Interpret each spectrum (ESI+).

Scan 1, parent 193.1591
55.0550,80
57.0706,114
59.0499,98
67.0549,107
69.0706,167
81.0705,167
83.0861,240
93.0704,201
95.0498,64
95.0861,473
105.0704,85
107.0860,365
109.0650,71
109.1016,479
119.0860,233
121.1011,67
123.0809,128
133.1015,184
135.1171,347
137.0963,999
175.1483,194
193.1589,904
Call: Likely formula C13H20O ([M+H]+, ion C13H21O+). Retention 11.5 min.
Candidates for C13H20O [M+H]+, with the chance of each: 0.29 beta-ionone, CC(=O)C=CC1=C(C)CCCC1(C)C; 0.04 2-methyl-3-(2,6,6-trimethylcyclohex-2-en-1-yl)prop-2-enal, CC(C=O)=CC1C(C)=CCCC1(C)C; 0.04 3a,6-dimethyl-6a-propan-2-yl-3,4-dihydro-1H-pentalen-2-one, CC1=CCC2(C)CC(=O)CC12C(C)C; 0.03 CC(C)=C1CCC2(C)CC(=O)CC12C; 0.60 not listed
Annotated peaks: 55.0550 C4H7+; 57.0706 C4H9+; 59.0499 C3H7O+; 67.0549 C5H7+; 69.0706 C5H9+; 81.0705 C6H9+; 83.0861 C6H11+; 93.0704 C7H9+; 95.0498 C6H7O+; 95.0861 C7H11+; 105.0704 C8H9+; 107.0860 C8H11+; 109.0650 C7H9O+; 109.1016 C8H13+; 119.0860 C9H11+; 121.1011 C9H13+; 123.0809 C8H11O+; 133.1015 C10H13+; 135.1171 C10H15+; 137.0963 C9H13O+; 175.1483 C13H19+; 193.1589 precursor

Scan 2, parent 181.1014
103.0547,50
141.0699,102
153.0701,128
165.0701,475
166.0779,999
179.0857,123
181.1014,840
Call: Ion formula C14H13+; adduct and structure open. Retention 11.6 min.
Annotated peaks: 103.0547 C8H7+; 141.0699 C11H9+; 153.0701 C12H9+; 165.0701 C13H9+; 166.0779 C13H10+•; 181.1014 precursor

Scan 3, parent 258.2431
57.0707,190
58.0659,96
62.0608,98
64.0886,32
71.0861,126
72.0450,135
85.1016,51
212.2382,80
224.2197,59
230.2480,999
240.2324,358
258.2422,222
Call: Likely formula C15H31NO2 ([M+H]+, ion C15H32NO2+). Retention 11.7 min.
Candidates for C15H31NO2 [M+H]+, with the chance of each: 0.20 CCCCCCCCCCCCN(C=O)CCO (in silico); 0.80 not listed
Annotated peaks: 57.0707 C4H9+; 58.0659 C3H8N+; 62.0608 C2H8NO+; 71.0861 C5H11+; 72.0450 C3H6NO+; 85.1016 C6H13+; 212.2382 C14H30N+; 230.2480 C14H32NO+; 240.2324 C15H30NO+; 258.2422 precursor

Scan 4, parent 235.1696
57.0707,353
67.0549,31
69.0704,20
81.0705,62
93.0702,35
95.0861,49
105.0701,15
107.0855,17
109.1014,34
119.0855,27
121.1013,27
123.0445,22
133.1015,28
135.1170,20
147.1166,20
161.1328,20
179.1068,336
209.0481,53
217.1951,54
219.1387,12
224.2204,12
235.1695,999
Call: Likely formula C15H22O2 ([M+H]+, ion C15H23O2+). Retention 11.7 min.
Candidates for C15H22O2 [M+H]+, with the chance of each: 0.11 3,5-Ditert-butyl-4-hydroxybenzaldehyde, CC(C)(C)c1cc(C=O)cc(C(C)(C)C)c1O; 0.11 3,5-Di-tert-butylsalicylaldehyde, CC(C)(C)c1cc(C=O)c(O)c(C(C)(C)C)c1; 0.04 3,5-Di-tert-butylbenzoic acid, CC(C)(C)c1cc(C(=O)O)cc(C(C)(C)C)c1; 0.74 not listed
Annotated peaks: 57.0707 C4H9+; 67.0549 C5H7+; 69.0704 C5H9+; 81.0705 C6H9+; 93.0702 C7H9+; 95.0861 C7H11+; 105.0701 C8H9+; 107.0855 C8H11+; 109.1014 C8H13+; 119.0855 C9H11+; 121.1013 C9H13+; 123.0445 C7H7O2+; 133.1015 C10H13+; 135.1170 C10H15+; 147.1166 C11H15+; 161.1328 C12H17+; 179.1068 C11H15O2+; 235.1695 precursor

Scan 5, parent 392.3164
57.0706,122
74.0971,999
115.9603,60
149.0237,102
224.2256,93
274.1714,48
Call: Ion formula C24H42NO3+; adduct and structure open. Retention 11.7 min.
Annotated peaks: 57.0706 C4H9+; 74.0971 C4H12N+; 149.0237 C8H5O3+

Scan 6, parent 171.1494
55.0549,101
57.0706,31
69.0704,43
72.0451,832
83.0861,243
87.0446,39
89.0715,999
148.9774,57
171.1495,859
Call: Likely formula C9H18N2O ([M+H]+, ion C9H19N2O+). Retention 11.7 min.
Candidates for C9H18N2O [M+H]+, with the chance of each: 0.24 3-Cyclohexyl-1,1-dimethylurea, CN(C)C(=O)NC1CCCCC1; 0.76 not listed
Annotated peaks: 55.0549 C4H7+; 69.0704 C5H9+; 72.0451 C3H6NO+; 83.0861 C6H11+; 89.0715 C3H9N2O+; 171.1495 precursor

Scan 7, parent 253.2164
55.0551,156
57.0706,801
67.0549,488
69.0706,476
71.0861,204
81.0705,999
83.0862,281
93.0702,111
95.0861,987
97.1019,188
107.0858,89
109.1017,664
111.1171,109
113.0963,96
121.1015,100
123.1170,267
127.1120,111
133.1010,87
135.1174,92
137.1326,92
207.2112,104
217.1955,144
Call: Ion formula C16H29O2+; adduct and structure open. Likely class: Fatty Acyls. Retention 11.8 min.
Annotated peaks: 55.0551 C4H7+; 57.0706 C4H9+; 67.0549 C5H7+; 69.0706 C5H9+; 71.0861 C5H11+; 81.0705 C6H9+; 83.0862 C6H11+; 93.0702 C7H9+; 95.0861 C7H11+; 97.1019 C7H13+; 107.0858 C8H11+; 109.1017 C8H13+; 111.1171 C8H15+; 113.0963 C7H13O+; 121.1015 C9H13+; 123.1170 C9H15+; 127.1120 C8H15O+; 133.1010 C10H13+; 135.1174 C10H15+; 137.1326 C10H17+; 207.2112 C15H27+; 217.1955 C16H25+

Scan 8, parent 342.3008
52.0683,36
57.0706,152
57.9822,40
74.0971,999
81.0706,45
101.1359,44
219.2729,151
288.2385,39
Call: Ion formula C20H40NO3+; adduct and structure open. Retention 11.8 min.
Annotated peaks: 57.0706 C4H9+; 74.0971 C4H12N+; 81.0706 C6H9+

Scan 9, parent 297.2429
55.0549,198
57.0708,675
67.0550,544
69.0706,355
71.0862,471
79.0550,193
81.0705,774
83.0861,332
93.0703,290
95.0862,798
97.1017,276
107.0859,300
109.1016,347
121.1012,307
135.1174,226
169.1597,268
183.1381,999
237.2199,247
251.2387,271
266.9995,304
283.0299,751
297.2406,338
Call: Ion formula C18H33O3+; adduct and structure open. Retention 12.0 min.
Annotated peaks: 55.0549 C4H7+; 57.0708 C4H9+; 67.0550 C5H7+; 69.0706 C5H9+; 71.0862 C5H11+; 79.0550 C6H7+; 81.0705 C6H9+; 83.0861 C6H11+; 93.0703 C7H9+; 95.0862 C7H11+; 97.1017 C7H13+; 107.0859 C8H11+; 109.1016 C8H13+; 121.1012 C9H13+; 135.1174 C10H15+; 169.1597 C11H21O+; 183.1381 C11H19O2+; 251.2387 C17H31O+; 297.2406 precursor

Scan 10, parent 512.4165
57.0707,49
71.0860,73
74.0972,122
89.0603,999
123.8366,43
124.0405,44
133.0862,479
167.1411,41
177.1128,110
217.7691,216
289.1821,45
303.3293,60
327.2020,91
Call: Likely formula C26H54O8 ([M+NH4]+, ion C26H58NO8+). Retention 12.1 min.
Candidates for C26H54O8 [M+NH4]+, with the chance of each: 0.30 Dodecylheptaglycol, CCCCCCCCCCCCOCCOCCOCCOCCOCCOCCOCCO; 0.05 CCCCCCCCCCC(C)OCCOCCOCCOCCOCCOCCOCCO (in silico); 0.65 not listed
Annotated peaks: 57.0707 C4H9+; 71.0860 C5H11+; 89.0603 C4H9O2+; 133.0862 C6H13O3+; 177.1128 C8H17O4+; 327.2020 C14H31O8+

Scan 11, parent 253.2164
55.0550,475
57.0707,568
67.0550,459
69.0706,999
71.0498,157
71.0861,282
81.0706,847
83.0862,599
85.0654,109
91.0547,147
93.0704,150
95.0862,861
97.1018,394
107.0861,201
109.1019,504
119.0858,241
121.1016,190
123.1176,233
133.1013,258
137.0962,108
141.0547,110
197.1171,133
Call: Ion formula C16H29O2+; adduct and structure open. Likely class: Fatty Acyls. Retention 12.2 min.
Annotated peaks: 55.0550 C4H7+; 57.0707 C4H9+; 67.0550 C5H7+; 69.0706 C5H9+; 71.0498 C4H7O+; 71.0861 C5H11+; 81.0706 C6H9+; 83.0862 C6H11+; 85.0654 C5H9O+; 91.0547 C7H7+; 93.0704 C7H9+; 95.0862 C7H11+; 97.1018 C7H13+; 107.0861 C8H11+; 109.1019 C8H13+; 119.0858 C9H11+; 121.1016 C9H13+; 123.1176 C9H15+; 133.1013 C10H13+; 137.0962 C9H13O+

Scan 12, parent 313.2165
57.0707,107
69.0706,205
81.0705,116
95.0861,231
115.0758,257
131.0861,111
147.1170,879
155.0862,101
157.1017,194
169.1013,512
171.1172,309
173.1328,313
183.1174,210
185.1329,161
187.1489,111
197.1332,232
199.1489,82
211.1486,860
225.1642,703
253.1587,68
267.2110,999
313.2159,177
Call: Ion formula C21H29O2+; adduct and structure open. Retention 12.2 min.
Annotated peaks: 57.0707 C4H9+; 69.0706 C5H9+; 81.0705 C6H9+; 95.0861 C7H11+; 115.0758 C6H11O2+; 131.0861 C10H11+; 147.1170 C11H15+; 155.0862 C12H11+; 157.1017 C12H13+; 169.1013 C13H13+; 171.1172 C13H15+; 173.1328 C13H17+; 183.1174 C14H15+; 185.1329 C14H17+; 187.1489 C14H19+; 197.1332 C15H17+; 199.1489 C15H19+; 211.1486 C16H19+; 225.1642 C17H21+; 267.2110 C20H27+; 313.2159 precursor

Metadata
MS platform: Q Exactive HF
Sample: method: native setup; run type: pooled QC
Study: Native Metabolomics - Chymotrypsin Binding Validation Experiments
